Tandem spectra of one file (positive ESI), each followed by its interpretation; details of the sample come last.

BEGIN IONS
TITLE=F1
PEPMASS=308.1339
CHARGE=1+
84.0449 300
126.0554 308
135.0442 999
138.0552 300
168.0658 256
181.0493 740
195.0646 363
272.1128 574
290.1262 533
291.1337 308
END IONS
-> Ion C12H22NO8+, likely [M+H]+ of C12H21NO8; structure open. Class: Organooxygen compounds. RT = 0.9 min.
Annotated peaks: 84.0449: C4H6NO+; 126.0554: C6H8NO2+; 135.0442: C8H7O2+; 138.0552: C7H8NO2+; 168.0658: C8H10NO3+; 181.0493: C9H9O4+; 272.1128: C12H18NO6+ (loss of 2 H2O)

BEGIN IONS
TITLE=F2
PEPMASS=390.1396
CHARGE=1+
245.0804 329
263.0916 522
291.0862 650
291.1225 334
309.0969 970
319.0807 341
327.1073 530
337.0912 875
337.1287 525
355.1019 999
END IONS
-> No confident match or formula. RT = 2.7 min

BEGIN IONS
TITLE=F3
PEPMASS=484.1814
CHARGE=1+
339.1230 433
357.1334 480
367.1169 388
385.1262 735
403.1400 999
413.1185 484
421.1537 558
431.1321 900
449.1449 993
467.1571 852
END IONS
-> The ion is C22H30NO11+. RT = 3.8 min.
Annotated peaks: 339.1230: C20H19O5+; 357.1334: C20H21O6+; 403.1400: C21H23O8+ (loss of CH7NO3); 449.1449: C22H25O10+ (loss of H2O + NH3); 467.1571: C22H27O11+ (loss of NH3)

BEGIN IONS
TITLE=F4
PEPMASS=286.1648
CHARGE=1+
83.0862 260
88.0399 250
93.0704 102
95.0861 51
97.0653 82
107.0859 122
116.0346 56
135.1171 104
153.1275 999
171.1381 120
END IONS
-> The ion is C14H24NO5+. RT = 8.3 min.
Annotated peaks: 83.0862: C6H11+; 88.0399: C3H6NO2+; 93.0704: C7H9+; 95.0861: C7H11+; 97.0653: C6H9O+; 107.0859: C8H11+; 116.0346: C4H6NO3+; 135.1171: C10H15+; 153.1275: C10H17O+; 171.1381: C10H19O2+

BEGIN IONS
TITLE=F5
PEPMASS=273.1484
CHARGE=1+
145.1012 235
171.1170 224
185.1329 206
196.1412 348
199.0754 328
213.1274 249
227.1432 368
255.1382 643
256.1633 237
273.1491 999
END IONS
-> The ion is C17H21O3+. RT = 8.4 min.
Annotated peaks: 171.1170: C13H15+; 185.1329: C14H17+ (loss of C3H4O3); 199.0754: C13H11O2+ (loss of C4H10O); 213.1274: C15H17O+ (loss of C2H4O2); 227.1432: C16H19O+ (loss of CH2O2); 255.1382: C17H19O2+ (loss of H2O); 273.1491: precursor

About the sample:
Source given for the study: environmental samples
Mass spectrometer: Q Exactive
Preparation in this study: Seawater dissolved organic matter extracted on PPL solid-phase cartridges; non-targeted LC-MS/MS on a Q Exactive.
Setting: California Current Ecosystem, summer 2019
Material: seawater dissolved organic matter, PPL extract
Extract: PPL solid-phase extraction
Study: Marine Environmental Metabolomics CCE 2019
